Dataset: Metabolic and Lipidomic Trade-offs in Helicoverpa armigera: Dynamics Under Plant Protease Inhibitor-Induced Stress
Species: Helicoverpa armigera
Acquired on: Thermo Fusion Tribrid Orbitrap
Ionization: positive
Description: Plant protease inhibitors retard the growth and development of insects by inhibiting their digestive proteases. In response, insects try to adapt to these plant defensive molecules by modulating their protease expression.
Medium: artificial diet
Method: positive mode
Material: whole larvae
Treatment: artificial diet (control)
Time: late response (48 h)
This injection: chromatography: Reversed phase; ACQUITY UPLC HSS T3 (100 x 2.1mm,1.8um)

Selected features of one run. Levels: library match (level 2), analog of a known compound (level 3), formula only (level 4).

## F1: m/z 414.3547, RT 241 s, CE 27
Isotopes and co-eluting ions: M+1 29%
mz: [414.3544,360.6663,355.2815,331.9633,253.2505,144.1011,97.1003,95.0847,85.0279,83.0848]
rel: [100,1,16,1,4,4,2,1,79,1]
assignment: ["C24H48NO4+ (precursor)",null,"C21H39O4+ (C3H9N lost)",null,"C17H33O+","C7H14NO2+",null,null,"C4H5O2+",null]
Assignment: Composition C24H48NO4+; not identified further. Estimated probability 1.00.

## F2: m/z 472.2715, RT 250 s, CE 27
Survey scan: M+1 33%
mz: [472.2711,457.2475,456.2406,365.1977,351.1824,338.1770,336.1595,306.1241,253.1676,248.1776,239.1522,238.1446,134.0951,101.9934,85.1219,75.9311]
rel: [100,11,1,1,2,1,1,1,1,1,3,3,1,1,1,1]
assignment: ["C33H34N3+ (precursor)",null,"C32H30N3+ (CH4 lost)","C26H25N2+","C25H23N2+",null,null,"C23H16N+","C17H21N2+",null,"C16H19N2+",null,"C9H12N+",null,null,null]
Assignment: C33H34N3+; most likely C33H33N3 as [M+H]+. No structure assigned. Estimated probability 0.95.
Structure candidates for C33H33N3 [M+H]+, most likely first: CN(C)c1ccc(C(c2ccc(N(C)C)cc2)c2ccc(Nc3ccccc3)c3ccccc23)cc1: 0.50; something else: 0.50

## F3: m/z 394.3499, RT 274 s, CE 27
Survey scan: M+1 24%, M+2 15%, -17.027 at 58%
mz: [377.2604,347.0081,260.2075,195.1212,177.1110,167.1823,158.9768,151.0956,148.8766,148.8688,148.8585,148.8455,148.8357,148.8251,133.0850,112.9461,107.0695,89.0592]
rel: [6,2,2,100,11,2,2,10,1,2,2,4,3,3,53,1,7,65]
assignment: [null,null,null,"C8H19O5+",null,null,null,"C6H15O4+",null,null,null,null,null,null,null,null,"C4H11O3+",null]
Assignment: C21H48NO5+; most likely C21H44O5 as [M+NH4]+. No structure assigned. Class: Organooxygen compounds. Estimated probability 0.97.
Structure candidates for C21H44O5 [M+NH4]+, most likely first: 2-[2-[2-(2-tridecoxyethoxy)ethoxy]ethoxy]ethanol, CCCCCCCCCCCCCOCCOCCOCCOCCO: 0.13; 2-[2-[2-(2-tridecan-7-yloxyethoxy)ethoxy]ethoxy]ethanol, CCCCCCC(CCCCCC)OCCOCCOCCOCCO: 0.06; CCCCCCCCCCCC(C)OCCOCCOCCOCCO (in silico): 0.04; something else: 0.77

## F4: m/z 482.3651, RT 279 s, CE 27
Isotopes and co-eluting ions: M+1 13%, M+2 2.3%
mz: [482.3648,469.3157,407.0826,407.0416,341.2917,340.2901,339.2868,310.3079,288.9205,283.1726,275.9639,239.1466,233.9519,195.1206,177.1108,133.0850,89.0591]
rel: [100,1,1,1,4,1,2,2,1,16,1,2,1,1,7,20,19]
assignment: ["C24H52NO8+ (precursor)",null,null,null,null,null,"C21H39O3+",null,null,"C12H27O7+",null,"C10H23O6+",null,"C8H19O5+","C8H17O4+","C6H13O3+","C4H9O2+"]
Assignment: C24H52NO8+; most likely C24H48O8 as [M+NH4]+. No structure assigned. Estimated probability 0.94.

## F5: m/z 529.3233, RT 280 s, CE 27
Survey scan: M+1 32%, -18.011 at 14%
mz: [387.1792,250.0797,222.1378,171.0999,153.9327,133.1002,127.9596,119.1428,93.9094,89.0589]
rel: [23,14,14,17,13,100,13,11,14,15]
assignment: [null,null,null,"C9H15O3+",null,"C10H13+",null,null,null,null]
Assignment: Composition C26H51NaO7P+; not identified further. Another ion of the same compound would help confirm this. Estimated probability 0.96.

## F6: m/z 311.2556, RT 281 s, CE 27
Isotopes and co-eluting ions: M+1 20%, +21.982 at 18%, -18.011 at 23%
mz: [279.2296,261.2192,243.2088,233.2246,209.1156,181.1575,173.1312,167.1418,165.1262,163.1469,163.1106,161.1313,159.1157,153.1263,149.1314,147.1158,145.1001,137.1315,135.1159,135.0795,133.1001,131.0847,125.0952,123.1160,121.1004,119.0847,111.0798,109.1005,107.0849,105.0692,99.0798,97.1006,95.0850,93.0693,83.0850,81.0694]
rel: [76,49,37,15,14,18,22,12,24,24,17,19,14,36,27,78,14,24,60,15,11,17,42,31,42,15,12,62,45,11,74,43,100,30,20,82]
assignment: ["C18H31O2+ (CH4O lost)","C18H29O+ (CH6O2 lost)","C18H27+ (CH8O3 lost)","C17H29+ (C2H6O3 lost)",null,"C12H21O+",null,"C11H19O+","C11H17O+","C12H19+","C11H15O+","C12H17+","C12H15+","C10H17O+","C11H17+","C11H15+","C11H13+","C10H17+","C10H15+","C9H11O+","C10H13+","C10H11+","C8H13O+","C9H15+","C9H13+","C9H11+","C7H11O+","C8H13+","C8H11+","C8H9+","C6H11O+","C7H13+","C7H11+","C7H9+","C6H11+","C6H9+"]
Assignment: Composition C19H35O3+; not identified further. Estimated probability 1.00.

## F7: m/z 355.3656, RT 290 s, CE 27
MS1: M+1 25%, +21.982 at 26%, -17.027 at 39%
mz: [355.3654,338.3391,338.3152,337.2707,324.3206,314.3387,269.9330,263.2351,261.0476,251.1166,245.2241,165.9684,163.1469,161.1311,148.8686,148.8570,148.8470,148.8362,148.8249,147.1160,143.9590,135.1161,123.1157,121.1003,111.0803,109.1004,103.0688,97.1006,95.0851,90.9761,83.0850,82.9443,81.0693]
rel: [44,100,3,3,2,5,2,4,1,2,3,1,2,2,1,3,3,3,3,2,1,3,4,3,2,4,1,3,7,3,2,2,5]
assignment: ["C22H47N2O+ (precursor)","C22H44NO+ (NH3 lost)",null,null,null,"C20H44NO+ (C2H3N lost)",null,null,null,null,null,null,null,null,null,null,null,null,null,null,null,null,null,null,null,"C8H13+",null,null,"C7H11+",null,null,null,"C6H9+"]
Assignment: C22H47N2O+; most likely C22H46N2O as [M+H]+. No structure assigned. Estimated probability 0.98.

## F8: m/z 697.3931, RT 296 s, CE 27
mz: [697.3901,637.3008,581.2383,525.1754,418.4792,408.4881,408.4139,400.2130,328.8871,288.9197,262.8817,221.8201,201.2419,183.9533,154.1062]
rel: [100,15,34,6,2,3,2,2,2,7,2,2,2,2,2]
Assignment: No confident match or formula.

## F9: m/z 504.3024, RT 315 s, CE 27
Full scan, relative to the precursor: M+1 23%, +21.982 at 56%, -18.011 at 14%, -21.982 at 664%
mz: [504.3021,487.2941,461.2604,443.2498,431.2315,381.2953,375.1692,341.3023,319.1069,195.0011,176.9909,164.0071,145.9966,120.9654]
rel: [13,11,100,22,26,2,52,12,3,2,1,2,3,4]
assignment: ["C23H48NNaO7P+ (precursor)",null,"C21H43NaO7P+ (C2H5N lost)","C21H41NaO6P+ (C2H7NO lost)",null,"C21H42NaO4+",null,"C21H41O3+",null,"C3H9NaO6P+","C3H7NaO5P+","C2H8NNaO4P+","C2H6NNaO3P+",null]
Assignment: [M+Na]+ of C23H48NO7P. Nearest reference: LPE 18:0; the fit is partial. Branching and the place of the chain on the backbone are not determined.

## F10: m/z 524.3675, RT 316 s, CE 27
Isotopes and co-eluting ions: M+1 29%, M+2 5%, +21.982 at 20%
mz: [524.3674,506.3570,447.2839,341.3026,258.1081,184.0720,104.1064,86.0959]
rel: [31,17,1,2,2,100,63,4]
assignment: ["C26H55NO7P+ (precursor)","C26H53NO6P+ (H2O lost)","C23H44O6P+ (C3H11NO lost)","C21H41O3+","C8H21NO6P+","C5H15NO4P+","C5H14NO+","C5H12N+"]
Assignment: LPC 18:0, C26H54NO7P, [M+H]+ (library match).

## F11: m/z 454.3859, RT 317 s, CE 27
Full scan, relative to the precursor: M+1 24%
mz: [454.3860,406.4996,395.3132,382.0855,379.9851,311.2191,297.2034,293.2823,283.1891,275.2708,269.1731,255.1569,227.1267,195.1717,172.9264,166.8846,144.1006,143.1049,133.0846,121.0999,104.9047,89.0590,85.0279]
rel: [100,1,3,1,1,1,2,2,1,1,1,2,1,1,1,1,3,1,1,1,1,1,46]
assignment: ["C27H52NO4+ (precursor)",null,"C24H43O4+ (C3H9N lost)",null,null,null,"C17H29O4+","C20H37O+",null,null,null,null,null,null,null,null,"C7H14NO2+",null,null,null,null,null,"C4H5O2+"]
Assignment: Composition C27H52NO4+; not identified further. Estimated probability 1.00.

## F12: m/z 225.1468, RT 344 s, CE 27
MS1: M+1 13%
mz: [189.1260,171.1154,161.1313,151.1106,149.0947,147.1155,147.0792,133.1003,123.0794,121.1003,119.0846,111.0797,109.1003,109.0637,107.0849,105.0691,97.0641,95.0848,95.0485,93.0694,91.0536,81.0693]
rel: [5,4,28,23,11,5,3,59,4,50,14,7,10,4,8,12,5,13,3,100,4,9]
assignment: ["C13H17O+ (2 H2O lost)",null,"C12H17+ (CH2O2 + H2O lost)","C10H15O+ (C3H6O2 lost)","C10H13O+ (C3H8O2 lost)","C11H15+ (C2H6O3 lost)",null,"C10H13+ (C3H8O3 lost)","C8H11O+","C9H13+","C9H11+","C7H11O+","C8H13+",null,"C8H11+","C8H9+","C6H9O+","C7H11+",null,"C7H9+",null,"C6H9+"]
Assignment: C13H21O3+; most likely C13H20O3 as [M+H]+. No structure assigned. Estimated probability 0.73.
